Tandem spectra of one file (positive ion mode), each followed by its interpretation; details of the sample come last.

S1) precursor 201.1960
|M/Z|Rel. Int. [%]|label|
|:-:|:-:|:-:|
|71.0857|9|C5H11+ from *CCCCC|
|86.0965|100|C5H12N+ from *CCCCCN|
|99.0804|10|C6H11O+ from *C(=O)CCCCC|
|103.1230|11|C5H15N2+ from *NCCCCCN|
|128.1067|4|C7H14NO+ from *CNC(=O)CCCCC|
|184.1695|43|C11H22NO+|
|201.1960|74|precursor|
Best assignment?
Level 2: C11H24N2O | [M+H]+ | CCCCCC(=O)NCCCCCN. Elutes at 2.3 min.

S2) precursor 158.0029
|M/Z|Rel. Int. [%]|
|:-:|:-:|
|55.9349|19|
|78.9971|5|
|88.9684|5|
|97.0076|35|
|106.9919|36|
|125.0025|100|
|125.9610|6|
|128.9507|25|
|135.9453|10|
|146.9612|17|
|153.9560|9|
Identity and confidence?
Unknown. Elutes at 2.4 min.

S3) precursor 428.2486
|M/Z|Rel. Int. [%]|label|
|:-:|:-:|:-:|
|69.0338|30|C4H5O+|
|70.0654|27||
|72.0810|34||
|73.0287|8|C3H5O2+|
|83.0492|18|C5H7O+|
|84.0446|10||
|84.0808|32||
|86.0965|41||
|87.0441|68|C4H7O2+|
|89.0597|100|C4H9O2+|
|99.0440|48|C5H7O2+|
|102.0550|7||
|107.0703|8|C4H11O3+|
|110.0714|9||
|111.0440|54|C6H7O2+|
|120.0804|10||
|125.0600|11|C7H9O2+|
|129.1023|24||
|131.0702|14|C6H11O3+|
|133.0858|52|C6H13O3+|
|136.0757|12||
|151.0966|11|C6H15O4+|
|155.0701|20|C8H11O3+|
|175.0965|8|C8H15O4+|
|177.1125|7|C8H17O4+|
|261.1327|12||
|305.1589|7||
|411.2226|69|C18H35O10+|
Annotation?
Composition C18H38NO10+; not identified further. Confidence 0.94. Elutes at 2.4 min.

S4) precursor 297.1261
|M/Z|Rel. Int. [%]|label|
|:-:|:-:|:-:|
|56.0499|38|C3H6N+|
|61.0110|11|C2H5S+|
|70.0654|12|C4H8N+|
|72.0809|8|C4H10N+|
|84.0808|18|C5H10N+|
|86.0965|18|C5H12N+|
|87.0441|18||
|104.0527|100|C4H10NS+|
|110.0714|4||
|120.0807|21|C8H10N+|
|129.1023|14||
|136.0754|4||
|166.0861|14|C9H12NO2+|
|232.9278|6||
|249.1228|5|C13H17N2O3+|
|297.1256|18|precursor|
Which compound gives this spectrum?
C14H20N2O3S, [M+H]+: H-Met-Phe-OH or an isomer (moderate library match). CSCCC(N)C(=O)NC(Cc1ccccc1)C(=O)O. Elutes at 2.4 min.

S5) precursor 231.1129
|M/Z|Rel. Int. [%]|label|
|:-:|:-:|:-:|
|74.0240|7|C2H4NO2+|
|130.0652|16|C9H8N+ indolylmethyl (quinolinium)|
|144.0811|6|C10H10N+|
|146.0601|10|C9H8NO+|
|154.0646|6|C11H8N+|
|158.0966|100|C11H12N+|
|159.1006|5||
|168.0809|17|C12H10N+|
|188.0708|30|C11H10NO2+|
|214.0863|28|C13H12NO2+|
|231.1129|20|precursor|
Identity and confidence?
[M+H]+, C13H14N2O2, CC1NC(C(=O)O)Cc2c1[nH]c1ccccc21, Tetrahydroharman-3-carboxylic acid [level 2]. Elutes at 2.2 min.

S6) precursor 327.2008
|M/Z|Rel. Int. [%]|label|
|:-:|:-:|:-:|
|89.0597|100|C4H9O2+ from *CCOCCO|
|133.0859|53|C6H13O3+ from *CCOCCOCCO|
|177.1122|10|C8H17O4+ from *CCOCCOCCOCCO|
|327.2010|6|precursor|
What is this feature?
[M+H]+ of C14H30O8: heptaethylene glycol, OCCOCCOCCOCCOCCOCCOCCO. Confidence 0.98. Elutes at 2.2 min.
Ranked candidates for C14H30O8 [M+H]+: heptaethylene glycol, OCCOCCOCCOCCOCCOCCOCCO: 0.98; not listed: 0.02

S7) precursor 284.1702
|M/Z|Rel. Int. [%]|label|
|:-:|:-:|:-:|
|59.0496|16|C3H7O+|
|70.0655|11||
|72.0809|11||
|84.0808|15||
|86.0965|15||
|89.0597|25|C4H9O2+|
|110.0712|7||
|117.0546|100|C5H9O3+|
|120.0806|9||
|129.1020|10||
|133.0859|20|C6H13O3+|
|136.0758|7||
|239.1491|5|C10H23O6+|
|267.1437|15|C11H23O7+|
Best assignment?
Likely formula C11H22O7 ([M+NH4]+, ion C11H26NO7+). Confidence 0.94. Elutes at 2.1 min.
Ranked candidates for C11H22O7 [M+NH4]+: O=COCCOCCOCCOCCOCCO (in silico): 0.13; COC(=O)COCCOCCOCCOCCO: 0.06; not listed: 0.81

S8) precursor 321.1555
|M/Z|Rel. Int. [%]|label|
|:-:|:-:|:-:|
|55.0546|2|C4H7+|
|70.0654|5|C4H8N+|
|72.0811|5|C4H10N+|
|84.0445|1|C4H6NO+|
|84.0809|5|C5H10N+|
|86.0965|6|C5H12N+|
|101.0595|2|C5H9O2+|
|110.0711|2|C5H8N3+|
|120.0809|2|C8H10N+|
|129.1023|4|C6H13N2O+|
|135.0661|2||
|136.0755|1|C8H10NO+|
|176.0695|2||
|203.0927|29|C10H11N4O+|
|204.0957|2||
|221.1033|13|C10H13N4O2+|
|303.1448|6|C15H19N4O3+|
|321.1553|100|precursor|
Which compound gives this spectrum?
Best formula C15H20N4O4 as [M+H]+; not identified further. Elutes at 2.2 min.

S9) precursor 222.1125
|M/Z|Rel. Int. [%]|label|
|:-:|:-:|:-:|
|58.0655|34|C3H8N+|
|84.0808|10|C5H10N+|
|86.0965|15|C5H12N+|
|91.0541|13|C7H7+|
|119.0493|37|C8H7O+|
|129.1024|5||
|133.0645|4|C9H9O+|
|135.0437|6|C8H7O2+|
|144.0808|100|C10H10N+|
|161.1076|5||
|163.0387|24|C9H7O3+|
|163.0751|5|C10H11O2+|
|176.0700|5|C10H10NO2+|
|176.9812|10||
|178.1228|37|C11H16NO+|
|199.9965|9||
|222.1127|96|precursor|
What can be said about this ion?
Composition C12H16NO3+; not identified further. Confidence 0.96. Elutes at 2.1 min.

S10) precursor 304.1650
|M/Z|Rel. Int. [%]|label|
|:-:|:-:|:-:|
|55.0547|10|C4H7+|
|56.0499|6|C3H6N+|
|60.0560|26||
|70.0654|33|C4H8N+|
|72.0810|100|C4H10N+|
|74.0601|6|C3H8NO+|
|84.0444|5|C4H6NO+|
|84.0808|61|C5H10N+|
|86.0965|66|C5H12N+|
|104.0527|6||
|110.0713|15|C5H8N3+|
|116.0709|6|C5H10NO2+|
|120.0808|43|C8H10N+|
|127.0865|5|C6H11N2O+|
|129.1022|45|C6H13N2O+|
|130.0652|15|C9H8N+|
|132.0809|29|C9H10N+|
|136.0756|6|C8H10NO+|
|144.0806|40|C10H10N+|
|146.0600|5|C9H8NO+|
|159.0917|83|C10H11N2+|
|160.0950|5||
|170.0597|25|C11H8NO+|
|188.0705|59|C11H10NO2+|
|205.0972|41|C11H13N2O2+|
|236.0301|5||
|259.1436|12||
|287.1385|55|C16H19N2O3+|
Best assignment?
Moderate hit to Val-trp, CC(C)C(N)C(=O)NC(Cc1c[nH]c2ccccc12)C(=O)O; C16H21N3O3 as [M+H]+. The formula is firmer than the structure. Elutes at 2.3 min.

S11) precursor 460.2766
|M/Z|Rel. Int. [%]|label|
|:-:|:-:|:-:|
|60.0447|5|C2H6NO+|
|70.0654|9|C4H8N+|
|72.0810|11|C4H10N+|
|84.0444|10|C4H6NO+|
|84.0808|14|C5H10N+|
|86.0965|95|C5H12N+|
|87.0555|4|C3H7N2O+|
|129.1021|14|C6H13N2O+|
|130.0499|39|C5H8NO3+|
|147.0764|100|C5H11N2O3+|
|173.1284|77|C8H17N2O2+|
|201.1232|50|C9H17N2O3+|
|243.1341|7|C11H19N2O4+|
|260.1601|51|C11H22N3O4+|
|314.2058|8|C15H28N3O4+|
Best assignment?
Likely formula C20H37N5O7 ([M+H]+, ion C20H38N5O7+). Confidence 0.98. Elutes at 2.4 min.

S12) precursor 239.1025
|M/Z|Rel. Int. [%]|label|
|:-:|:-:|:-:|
|55.0546|5|C4H7+|
|89.0597|8|C4H9O2+|
|101.0597|13|C5H9O2+|
|122.0236|11|C6H4NO2+|
|180.0652|4|C9H10NO3+|
|196.0428|5||
|222.0761|100|C11H12NO4+|
|223.0795|7||
|235.0479|6||
|239.1048|4|precursor|
Best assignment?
Composition C11H15N2O4+; not identified further. Confidence 0.97. Elutes at 2.3 min.

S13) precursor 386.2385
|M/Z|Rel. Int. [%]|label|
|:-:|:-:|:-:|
|70.0654|28||
|72.0811|20||
|84.0445|10||
|84.0809|25||
|86.0965|34||
|87.0441|22|C4H7O2+|
|88.0395|6||
|89.0597|61|C4H9O2+|
|102.0550|7||
|103.0390|100|C4H7O3+|
|107.0705|5|C4H11O3+|
|110.0712|6||
|120.0808|24||
|129.1022|18||
|131.0704|12|C6H11O3+|
|133.0859|59|C6H13O3+|
|136.0758|11||
|147.0652|14|C6H11O4+|
|163.0962|6|C7H15O4+|
|175.0968|7|C8H15O4+|
|177.1121|14|C8H17O4+|
|191.0920|8|C8H15O5+|
|207.1225|9|C9H19O5+|
|235.1179|14||
|313.1842|6|C13H29O8+|
|323.1733|6||
|341.1807|57|C14H29O9+|
|386.2429|9|precursor|
What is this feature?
Composition C16H36NO9+; not identified further. Confidence 0.98. Elutes at 2.3 min.

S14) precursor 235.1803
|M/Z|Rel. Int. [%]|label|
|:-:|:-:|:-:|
|86.0965|100|C5H12N+|
|103.1230|8|C5H15N2+|
|105.0699|21||
|133.0648|16|C9H9O+|
|218.1540|40|C14H20NO+|
|235.1816|96|precursor|
Best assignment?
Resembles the [M+H]+ spectrum of C3:0 Cadaverine (CCC(=O)NCCCCCN, m/z 159.1492); the precursor differs by +C6H4. Likely C14H22N2O, observed as [M+H]+. The scaffold is a hypothesis. Elutes at 2.4 min.

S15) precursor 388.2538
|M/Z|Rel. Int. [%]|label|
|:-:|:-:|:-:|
|89.0597|100|C4H9O2+ from *CCOCCO|
|133.0859|60|C6H13O3+ from *CCOCCOCCO|
|177.1121|17|C8H17O4+ from *CCOCCOCCOCCO|
|371.2274|19|C16H35O9+|
What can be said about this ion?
[M+NH4]+ of C16H34O9: Octaethylene glycol, OCCOCCOCCOCCOCCOCCOCCOCCO. Confidence 0.91. Elutes at 2.5 min.
Ranked candidates for C16H34O9 [M+NH4]+: Octaethylene glycol, OCCOCCOCCOCCOCCOCCOCCOCCO: 0.91; not listed: 0.09

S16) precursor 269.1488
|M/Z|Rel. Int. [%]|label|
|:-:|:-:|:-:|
|55.0547|5|C4H7+|
|69.0702|5|C5H9+|
|70.0654|26|C4H8N+|
|72.0810|21|C4H10N+|
|81.0700|5|C6H9+|
|84.0445|5|C4H6NO+|
|84.0809|58|C5H10N+|
|86.0965|56|C5H12N+|
|100.0754|5|C5H10NO+|
|101.0593|6|C5H9O2+|
|110.0711|15||
|120.0809|52|C8H10N+|
|129.1020|30|C6H13N2O+|
|136.0752|7|C8H10NO+|
|139.0868|5|C7H11N2O+|
|156.0760|5||
|164.0704|53|C9H10NO2+|
|187.1232|6|C12H15N2+|
|195.1129|16|C10H15N2O2+|
|196.9526|5||
|205.1338|44|C12H17N2O+|
|214.9627|8||
|224.0910|6|C11H14NO4+|
|233.1289|46|C13H17N2O2+|
|251.1390|30|C13H19N2O3+|
|252.1221|31|C13H18NO4+|
|257.1033|15||
|269.1505|100|precursor|
What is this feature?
Ion formula probably C13H21N2O4+. Confidence 0.62. Elutes at 2.2 min.

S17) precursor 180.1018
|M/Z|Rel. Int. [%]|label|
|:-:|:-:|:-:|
|55.0547|28|C4H7+|
|56.9652|4||
|59.0495|6|C3H7O+|
|80.0496|98|C5H6N+|
|81.0528|4||
|83.0492|13|C5H7O+|
|94.0651|8|C6H8N+|
|101.0596|52|C5H9O2+|
|111.9683|8||
|119.0492|4|C8H7O+|
|120.0523|9||
|120.0806|7|C8H10N+|
|121.0646|7|C8H9O+|
|129.9790|5||
|139.9819|5||
|150.0915|14|C9H12NO+|
|180.1018|100|precursor|
Best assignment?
Composition C10H14NO2+; not identified further. Confidence 1.00. Elutes at 2.3 min.
Ranked candidates for C10H14NO2 [M]+: carboxybutylpyridinium, O=C(O)CCCC[n+]1ccccc1: 0.22; not listed: 0.78

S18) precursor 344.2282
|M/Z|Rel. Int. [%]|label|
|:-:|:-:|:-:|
|89.0598|100|C4H9O2+ from *CCOCCO|
|133.0860|61|C6H13O3+ from *CCOCCOCCO|
|177.1122|13|C8H17O4+ from *CCOCCOCCOCCO|
|327.2012|22|C14H31O8+|
What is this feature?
[M+NH4]+ of C14H30O8: heptaethylene glycol, OCCOCCOCCOCCOCCOCCOCCO. Class: Organooxygen compounds. Confidence 0.96. Elutes at 2.2 min.
Ranked candidates for C14H30O8 [M+NH4]+: heptaethylene glycol, OCCOCCOCCOCCOCCOCCOCCO: 0.96; not listed: 0.04

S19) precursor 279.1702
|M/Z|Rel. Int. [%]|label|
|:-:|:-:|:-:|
|70.0653|3|C4H8N+|
|72.0809|2|C4H10N+|
|84.0808|7|C5H10N+|
|86.0965|8|C5H12N+|
|120.0806|4|C8H10N+|
|121.0888|6|C8H11N+•|
|124.0868|1||
|129.1020|3|C6H13N2O+|
|136.0755|1|C8H10NO+|
|147.0916|1|C9H11N2+|
|148.0755|2|C9H10NO+|
|149.0235|4|C8H5O3+|
|156.0113|2||
|165.1019|2|C9H13N2O+|
|166.0863|18|C9H12NO2+|
|204.0434|3||
|216.1128|1||
|233.1649|15|C14H21N2O+|
|235.1802|2|C14H23N2O+|
|279.1697|100|precursor|
Annotation?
Likely formula C15H22N2O3 ([M+H]+, ion C15H23N2O3+). Confidence 0.82. Elutes at 2.3 min.

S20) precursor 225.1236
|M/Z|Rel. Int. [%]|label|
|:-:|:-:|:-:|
|55.0547|4|C4H7+|
|84.0807|6|C5H10N+|
|101.0598|4|C5H9O2+|
|109.0760|9|C6H9N2+|
|126.0123|7||
|126.1024|3||
|129.1020|3|C6H13N2O+|
|153.1022|11|C8H13N2O+|
|161.1073|26|C10H13N2+|
|179.1178|48|C10H15N2O+|
|183.0762|6|C8H11N2O3+|
|184.9688|4||
|189.1018|16|C11H13N2O+|
|195.1129|5|C10H15N2O2+|
|207.1130|39|C11H15N2O2+|
|208.1164|4||
|211.0712|17||
|225.1235|100|precursor|
Best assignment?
Likely formula C11H16N2O3 ([M+H]+, ion C11H17N2O3+). Confidence 0.78. Elutes at 2.1 min.

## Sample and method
Species: Homo sapiens
Mass spectrometer: Q Exactive
Sample metadata: treatment: stored in buffer; material: stool; method: C18 RP UHPLC positive, Q Exactive
Dataset: Neurogerm Core buffer-stored samples.
Tags: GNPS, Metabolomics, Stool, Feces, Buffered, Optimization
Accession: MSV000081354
